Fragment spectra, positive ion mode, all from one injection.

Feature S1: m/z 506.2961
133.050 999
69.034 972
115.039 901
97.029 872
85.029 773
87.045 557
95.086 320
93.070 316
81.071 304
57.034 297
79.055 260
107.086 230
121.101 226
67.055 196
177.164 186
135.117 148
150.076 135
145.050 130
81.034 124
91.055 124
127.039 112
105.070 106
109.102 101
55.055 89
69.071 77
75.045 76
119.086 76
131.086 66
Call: Ion C24H44NO10+, likely [M+NH4]+ of C24H40O10; structure open. Energy setting: 27.5.
Peak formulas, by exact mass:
55.055: C4H7+
57.034: C3H5O+
67.055: C5H7+
69.034: C4H5O+
69.071: C5H9+
75.045: C3H7O2+
79.055: C6H7+
81.034: C5H5O+
81.071: C6H9+
85.029: C4H5O2+
87.045: C4H7O2+
91.055: C7H7+
93.070: C7H9+
95.086: C7H11+
97.029: C5H5O2+
105.070: C8H9+
107.086: C8H11+
109.102: C8H13+
115.039: C5H7O3+
119.086: C9H11+
121.101: C9H13+
127.039: C6H7O3+
131.086: C10H11+
133.050: C5H9O4+
135.117: C10H15+
145.050: C6H9O4+
150.076: C5H12NO4+
177.164: C13H21+

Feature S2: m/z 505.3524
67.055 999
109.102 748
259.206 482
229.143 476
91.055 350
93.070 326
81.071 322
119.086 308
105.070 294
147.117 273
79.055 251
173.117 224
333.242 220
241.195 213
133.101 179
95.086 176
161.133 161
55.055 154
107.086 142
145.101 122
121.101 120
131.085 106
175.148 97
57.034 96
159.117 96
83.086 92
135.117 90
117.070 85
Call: The ion is C30H49O6+. Energy setting: 27.5.
Peak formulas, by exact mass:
55.055: C4H7+
57.034: C3H5O+
67.055: C5H7+
79.055: C6H7+
81.071: C6H9+
83.086: C6H11+
91.055: C7H7+
93.070: C7H9+
95.086: C7H11+
105.070: C8H9+
107.086: C8H11+
109.102: C8H13+
117.070: C9H9+
119.086: C9H11+
121.101: C9H13+
131.085: C10H11+
133.101: C10H13+
135.117: C10H15+
145.101: C11H13+
147.117: C11H15+
159.117: C12H15+
161.133: C12H17+
173.117: C9H17O3+
175.148: C13H19+
229.143: C12H21O4+
241.195: C18H25+
259.206: C18H27O+
333.242: C21H33O3+

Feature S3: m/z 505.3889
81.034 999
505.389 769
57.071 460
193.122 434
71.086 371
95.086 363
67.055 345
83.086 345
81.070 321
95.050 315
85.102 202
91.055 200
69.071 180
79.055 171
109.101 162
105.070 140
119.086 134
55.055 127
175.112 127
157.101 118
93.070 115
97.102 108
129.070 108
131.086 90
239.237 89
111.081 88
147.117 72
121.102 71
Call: The ion is C31H53O5+. Energy setting: 27.5.
Peak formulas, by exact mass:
55.055: C4H7+
57.071: C4H9+
67.055: C5H7+
69.071: C5H9+
71.086: C5H11+
79.055: C6H7+
81.034: C5H5O+
81.070: C6H9+
83.086: C6H11+
85.102: C6H13+
91.055: C7H7+
93.070: C7H9+
95.050: C6H7O+
95.086: C7H11+
97.102: C7H13+
105.070: C8H9+
109.101: C8H13+
111.081: C7H11O+
119.086: C9H11+
121.102: C9H13+
129.070: C10H9+
131.086: C10H11+
147.117: C11H15+
157.101: C12H13+
175.112: C12H15O+
193.122: C12H17O2+
239.237: C16H31O+
505.389: precursor

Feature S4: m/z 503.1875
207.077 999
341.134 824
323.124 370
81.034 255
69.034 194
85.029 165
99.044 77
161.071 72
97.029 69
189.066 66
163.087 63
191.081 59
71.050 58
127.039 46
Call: Ion C21H31N2O12+, likely [M+H]+ of C21H30N2O12; structure open. Energy setting: 27.5.
Peak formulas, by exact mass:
69.034: C4H5O+
71.050: C4H7O+
81.034: C5H5O+
85.029: C4H5O2+
97.029: C5H5O2+
99.044: C5H7O2+
127.039: C6H7O3+
161.071: C9H9N2O+
163.087: C9H11N2O+
189.066: C10H9N2O2+
191.081: C10H11N2O2+
207.077: C10H11N2O3+
323.124: C15H19N2O6+
341.134: C15H21N2O7+

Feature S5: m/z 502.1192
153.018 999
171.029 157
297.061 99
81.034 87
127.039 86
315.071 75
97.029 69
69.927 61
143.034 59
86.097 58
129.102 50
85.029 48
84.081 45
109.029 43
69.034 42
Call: The ion is C20H24NO14+. Energy setting: 27.5.
Peak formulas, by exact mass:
69.034: C4H5O+
81.034: C5H5O+
85.029: C4H5O2+
97.029: C5H5O2+
109.029: C6H5O2+
127.039: C6H7O3+
143.034: C6H7O4+
153.018: C7H5O4+
171.029: C7H7O5+
297.061: C13H13O8+
315.071: C13H15O9+

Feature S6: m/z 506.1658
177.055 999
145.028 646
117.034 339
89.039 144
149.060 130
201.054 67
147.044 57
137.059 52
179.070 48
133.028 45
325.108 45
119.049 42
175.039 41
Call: The ion is C24H28NO11+. Energy setting: 27.5.
Peak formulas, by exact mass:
89.039: C7H5+
117.034: C8H5O+
119.049: C8H7O+
133.028: C8H5O2+
137.059: C8H9O2+
145.028: C9H5O2+
147.044: C9H7O2+
149.060: C9H9O2+
175.039: C10H7O3+
177.055: C10H9O3+
179.070: C10H11O3+
201.054: C12H9O3+
325.108: C19H17O5+

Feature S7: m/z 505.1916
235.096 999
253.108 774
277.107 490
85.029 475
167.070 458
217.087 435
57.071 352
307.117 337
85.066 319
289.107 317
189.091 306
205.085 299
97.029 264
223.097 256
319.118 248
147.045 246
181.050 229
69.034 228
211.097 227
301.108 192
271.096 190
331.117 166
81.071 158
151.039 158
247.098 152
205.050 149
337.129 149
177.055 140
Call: Ion C22H33O13+, likely [M+H]+ of C22H32O13; structure open. Energy setting: 27.5.
Peak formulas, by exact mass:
57.071: C4H9+
69.034: C4H5O+
81.071: C6H9+
85.029: C4H5O2+
85.066: C5H9O+
97.029: C5H5O2+
147.045: C9H7O2+
151.039: C8H7O3+
167.070: C9H11O3+
177.055: C10H9O3+
181.050: C9H9O4+
189.091: C12H13O2+
205.050: C11H9O4+
205.085: C12H13O3+
211.097: C11H15O4+
217.087: C13H13O3+
223.097: C12H15O4+
235.096: C13H15O4+
253.108: C13H17O5+
271.096: C16H15O4+
277.107: C15H17O5+
337.129: C17H21O7+

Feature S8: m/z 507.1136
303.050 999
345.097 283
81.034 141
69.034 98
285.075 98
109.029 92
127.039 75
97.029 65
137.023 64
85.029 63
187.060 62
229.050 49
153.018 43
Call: Formula C23H22O13, ion [M+H]+. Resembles Quercetin-3-O-glucosyl-6''-acetate (CC(=O)OCC1OC(Oc2c(-c3ccc(O)c(O)c3)oc3cc(O)cc(O)c3c2=O)C(O)C(O)C1O) but not peak for peak; possibly an isomer. Energy setting: 27.5.
Peak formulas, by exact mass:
69.034: C4H5O+
81.034: C5H5O+
85.029: C4H5O2+
97.029: C5H5O2+
109.029: C6H5O2+
127.039: C6H7O3+
137.023: C7H5O3+
153.018: C7H5O4+
187.060: C8H11O5+
229.050: C13H9O4+
303.050: C15H11O7+

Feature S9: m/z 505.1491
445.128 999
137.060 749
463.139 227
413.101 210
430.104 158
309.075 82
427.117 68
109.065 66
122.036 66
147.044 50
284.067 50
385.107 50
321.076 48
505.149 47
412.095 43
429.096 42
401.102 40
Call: The ion is C28H25O9+. Energy setting: 27.5.
Peak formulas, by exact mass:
109.065: C7H9O+
137.060: C8H9O2+
147.044: C9H7O2+
309.075: C18H13O5+
321.076: C19H13O5+
385.107: C24H17O5+
401.102: C24H17O6+
413.101: C25H17O6+ loss of C3H8O3
427.117: C26H19O6+ loss of C2H6O3
430.104: C25H18O7+•
445.128: C26H21O7+ loss of C2H4O2
463.139: C26H23O8+ loss of C2H2O
505.149: precursor

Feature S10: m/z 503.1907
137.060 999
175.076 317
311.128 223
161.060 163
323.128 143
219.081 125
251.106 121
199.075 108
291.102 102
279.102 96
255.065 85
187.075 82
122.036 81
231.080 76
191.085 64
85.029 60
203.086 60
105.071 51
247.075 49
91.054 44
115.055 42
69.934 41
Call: Level 2: Dehydrodiconiferyl alcohol 4-O-beta-D-glucopyranoside | C26H32O11 | [M+H-H2O]+ | O1C(CO)C(O)C(O)C(O)C1Oc1ccc(C2Oc3c(OC)cc(C=CCO)cc3C2CO)cc1OC Regioisomers cannot be ruled out by MS2. Energy setting: 27.5.
Peak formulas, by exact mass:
85.029: C4H5O2+
105.071: C8H9+
137.060: C8H9O2+
161.060: C10H9O2+
175.076: C11H11O2+
187.075: C12H11O2+
191.085: C15H11+
199.075: C13H11O2+
203.086: C16H11+
219.081: C16H11O+
231.080: C17H11O+
247.075: C17H11O2+
251.106: C17H15O2+
279.102: C18H15O3+
291.102: C19H15O3+
311.128: C19H19O4+
323.128: C20H19O4+

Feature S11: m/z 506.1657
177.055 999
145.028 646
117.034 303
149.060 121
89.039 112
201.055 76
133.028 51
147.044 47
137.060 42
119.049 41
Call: The ion is C24H28NO11+. Energy setting: 27.5.
Peak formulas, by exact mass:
89.039: C7H5+
117.034: C8H5O+
119.049: C8H7O+
133.028: C8H5O2+
137.060: C8H9O2+
145.028: C9H5O2+
147.044: C9H7O2+
149.060: C9H9O2+
177.055: C10H9O3+
201.055: C12H9O3+

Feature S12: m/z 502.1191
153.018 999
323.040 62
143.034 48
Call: Ion C20H24NO14+, likely [M+NH4]+ of C20H20O14; structure open. Energy setting: 27.5.
Peak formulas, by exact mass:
143.034: C6H7O4+
153.018: C7H5O4+
323.040: C14H11O9+

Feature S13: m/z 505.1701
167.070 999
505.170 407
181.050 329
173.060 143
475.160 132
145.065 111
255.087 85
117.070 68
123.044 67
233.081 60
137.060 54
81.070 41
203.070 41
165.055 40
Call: The ion is C25H29O11+. Energy setting: 27.5.
Peak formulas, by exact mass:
81.070: C6H9+
117.070: C9H9+
123.044: C7H7O2+
137.060: C8H9O2+
145.065: C10H9O+
165.055: C9H9O3+
167.070: C9H11O3+
173.060: C11H9O2+
181.050: C9H9O4+
203.070: C12H11O3+
233.081: C13H13O4+
255.087: C12H15O6+
475.160: C24H27O10+ loss of CH2O
505.170: precursor

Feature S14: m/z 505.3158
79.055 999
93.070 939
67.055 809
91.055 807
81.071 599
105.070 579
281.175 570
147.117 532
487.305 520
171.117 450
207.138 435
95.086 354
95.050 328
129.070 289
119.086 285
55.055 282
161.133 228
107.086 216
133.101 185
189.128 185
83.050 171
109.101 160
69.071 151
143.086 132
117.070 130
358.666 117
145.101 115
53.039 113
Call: The ion is C29H45O7+. Energy setting: 27.5.
Peak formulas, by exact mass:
53.039: C4H5+
55.055: C4H7+
67.055: C5H7+
69.071: C5H9+
79.055: C6H7+
81.071: C6H9+
83.050: C5H7O+
91.055: C7H7+
93.070: C7H9+
95.050: C6H7O+
95.086: C7H11+
105.070: C8H9+
107.086: C8H11+
109.101: C8H13+
117.070: C9H9+
119.086: C9H11+
129.070: C10H9+
133.101: C10H13+
143.086: C11H11+
145.101: C11H13+
147.117: C11H15+
161.133: C12H17+
171.117: C13H15+
189.128: C13H17O+
207.138: C13H19O2+
281.175: C16H25O4+
487.305: C29H43O6+ loss of H2O

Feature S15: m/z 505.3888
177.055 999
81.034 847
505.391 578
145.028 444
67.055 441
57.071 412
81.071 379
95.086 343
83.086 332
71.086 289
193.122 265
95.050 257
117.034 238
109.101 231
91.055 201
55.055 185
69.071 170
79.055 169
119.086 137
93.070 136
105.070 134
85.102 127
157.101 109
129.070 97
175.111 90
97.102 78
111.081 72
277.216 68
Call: The ion is C31H53O5+. Energy setting: 27.5.
Peak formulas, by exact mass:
55.055: C4H7+
57.071: C4H9+
67.055: C5H7+
69.071: C5H9+
71.086: C5H11+
79.055: C6H7+
81.034: C5H5O+
81.071: C6H9+
83.086: C6H11+
85.102: C6H13+
91.055: C7H7+
93.070: C7H9+
95.050: C6H7O+
95.086: C7H11+
97.102: C7H13+
105.070: C8H9+
109.101: C8H13+
111.081: C7H11O+
117.034: C8H5O+
119.086: C9H11+
129.070: C10H9+
145.028: C9H5O2+
157.101: C12H13+
175.111: C12H15O+
177.055: C10H9O3+
193.122: C12H17O2+
277.216: C18H29O2+
505.391: precursor

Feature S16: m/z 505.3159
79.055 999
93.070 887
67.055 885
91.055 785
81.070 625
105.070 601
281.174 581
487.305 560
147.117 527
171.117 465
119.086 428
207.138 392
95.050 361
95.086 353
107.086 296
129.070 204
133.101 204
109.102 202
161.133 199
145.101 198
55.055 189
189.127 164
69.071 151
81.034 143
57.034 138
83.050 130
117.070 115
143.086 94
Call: The ion is C29H45O7+. Energy setting: 27.5.
Peak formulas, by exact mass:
55.055: C4H7+
57.034: C3H5O+
67.055: C5H7+
69.071: C5H9+
79.055: C6H7+
81.034: C5H5O+
81.070: C6H9+
83.050: C5H7O+
91.055: C7H7+
93.070: C7H9+
95.050: C6H7O+
95.086: C7H11+
105.070: C8H9+
107.086: C8H11+
109.102: C8H13+
117.070: C9H9+
119.086: C9H11+
129.070: C10H9+
133.101: C10H13+
143.086: C11H11+
145.101: C11H13+
147.117: C11H15+
161.133: C12H17+
171.117: C13H15+
189.127: C13H17O+
207.138: C13H19O2+
281.174: C16H25O4+
487.305: C29H43O6+ loss of H2O

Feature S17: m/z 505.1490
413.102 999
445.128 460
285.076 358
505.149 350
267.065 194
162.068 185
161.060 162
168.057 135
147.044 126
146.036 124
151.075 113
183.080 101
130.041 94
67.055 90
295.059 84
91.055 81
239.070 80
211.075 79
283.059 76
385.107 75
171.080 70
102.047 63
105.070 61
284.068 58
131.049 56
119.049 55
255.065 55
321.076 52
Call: Ion C28H25O9+, likely [M+H]+ of C28H24O9; structure open. Energy setting: 27.5.
Ranked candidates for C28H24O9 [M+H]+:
COc1ccc(-c2coc3c4c(ccc3c2=O)OC(c2ccc(O)c(OC)c2)C(COC(C)=O)O4)cc1 (in silico): 0.19
other: 0.81
Peak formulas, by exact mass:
67.055: C5H7+
91.055: C7H7+
105.070: C8H9+
119.049: C8H7O+
131.049: C9H7O+
146.036: C9H6O2+•
147.044: C9H7O2+
151.075: C9H11O2+
161.060: C10H9O2+
162.068: C10H10O2+•
168.057: C12H8O+•
171.080: C12H11O+
183.080: C13H11O+
211.075: C14H11O2+
239.070: C15H11O3+
255.065: C15H11O4+
267.065: C16H11O4+
283.059: C16H11O5+
285.076: C16H13O5+
295.059: C17H11O5+
321.076: C19H13O5+
385.107: C24H17O5+
413.102: C25H17O6+ loss of C3H8O3
445.128: C26H21O7+ loss of C2H4O2
505.149: precursor

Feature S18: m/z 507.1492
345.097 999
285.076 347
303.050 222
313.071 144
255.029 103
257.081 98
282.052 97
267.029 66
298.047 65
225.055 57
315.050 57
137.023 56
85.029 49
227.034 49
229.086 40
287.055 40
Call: Ion C24H27O12+, likely [M+H]+ of C24H26O12; structure open. Energy setting: 27.5.
Peak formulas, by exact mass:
85.029: C4H5O2+
137.023: C7H5O3+
225.055: C14H9O3+
227.034: C13H7O4+
229.086: C14H13O3+
257.081: C15H13O4+
285.076: C16H13O5+
287.055: C15H11O6+
303.050: C15H11O7+
313.071: C17H13O6+
315.050: C16H11O7+
345.097: C18H17O7+

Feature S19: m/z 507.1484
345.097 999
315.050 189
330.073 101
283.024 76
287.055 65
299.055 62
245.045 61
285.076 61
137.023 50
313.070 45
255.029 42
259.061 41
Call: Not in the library, but it fragments like Centaurein (COc1ccc(-c2oc3cc(OC4OC(CO)C(O)C(O)C4O)c(OC)c(O)c3c(=O)c2OC)cc1O) offset by -15.9949 = -O. Likely C24H26O12, observed as [M+H]+. The link is tentative. Energy setting: 27.5.
Peak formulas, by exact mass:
259.061: C14H11O5+
287.055: C15H11O6+
299.055: C16H11O6+
315.050: C16H11O7+
330.073: C17H14O7+•
345.097: C18H17O7+

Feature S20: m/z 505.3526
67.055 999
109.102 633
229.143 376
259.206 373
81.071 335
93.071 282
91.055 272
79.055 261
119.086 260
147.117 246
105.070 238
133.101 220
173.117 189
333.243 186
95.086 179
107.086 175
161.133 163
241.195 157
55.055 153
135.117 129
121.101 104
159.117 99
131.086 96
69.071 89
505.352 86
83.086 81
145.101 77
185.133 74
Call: The ion is C30H49O6+. Energy setting: 27.5.
Peak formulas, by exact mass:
55.055: C4H7+
67.055: C5H7+
69.071: C5H9+
79.055: C6H7+
81.071: C6H9+
83.086: C6H11+
91.055: C7H7+
93.071: C7H9+
95.086: C7H11+
105.070: C8H9+
107.086: C8H11+
109.102: C8H13+
119.086: C9H11+
121.101: C9H13+
131.086: C10H11+
133.101: C10H13+
135.117: C10H15+
145.101: C11H13+
147.117: C11H15+
159.117: C12H15+
161.133: C12H17+
173.117: C9H17O3+
185.133: C14H17+
229.143: C12H21O4+
241.195: C18H25+
259.206: C18H27O+
333.243: C21H33O3+
505.352: precursor

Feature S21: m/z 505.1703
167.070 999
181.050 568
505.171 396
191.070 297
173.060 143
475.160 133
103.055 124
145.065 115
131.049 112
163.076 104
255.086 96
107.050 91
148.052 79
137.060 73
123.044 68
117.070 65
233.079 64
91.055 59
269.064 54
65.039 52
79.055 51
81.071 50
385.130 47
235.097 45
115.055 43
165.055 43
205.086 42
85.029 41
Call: The ion is C25H29O11+. Energy setting: 27.5.
Peak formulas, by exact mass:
65.039: C5H5+
79.055: C6H7+
81.071: C6H9+
85.029: C4H5O2+
91.055: C7H7+
103.055: C8H7+
107.050: C7H7O+
115.055: C9H7+
117.070: C9H9+
123.044: C7H7O2+
131.049: C9H7O+
137.060: C8H9O2+
145.065: C10H9O+
163.076: C10H11O2+
165.055: C9H9O3+
167.070: C9H11O3+
173.060: C11H9O2+
181.050: C9H9O4+
191.070: C11H11O3+
205.086: C12H13O3+
235.097: C13H15O4+
255.086: C12H15O6+
475.160: C24H27O10+ loss of CH2O
505.171: precursor

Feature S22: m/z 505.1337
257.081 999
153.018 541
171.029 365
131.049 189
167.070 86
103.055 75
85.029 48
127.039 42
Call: The ion is C24H25O12+. Energy setting: 27.5.
Peak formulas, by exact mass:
85.029: C4H5O2+
103.055: C8H7+
127.039: C6H7O3+
131.049: C9H7O+
153.018: C7H5O4+
167.070: C9H11O3+
171.029: C7H7O5+
257.081: C15H13O4+

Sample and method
Organism listed for the study: Indigofera bungeana
Acquired on: Q Exactive
Project: Reference metabolome of Indigofera bungeana, several tissues, redundant spectra removed
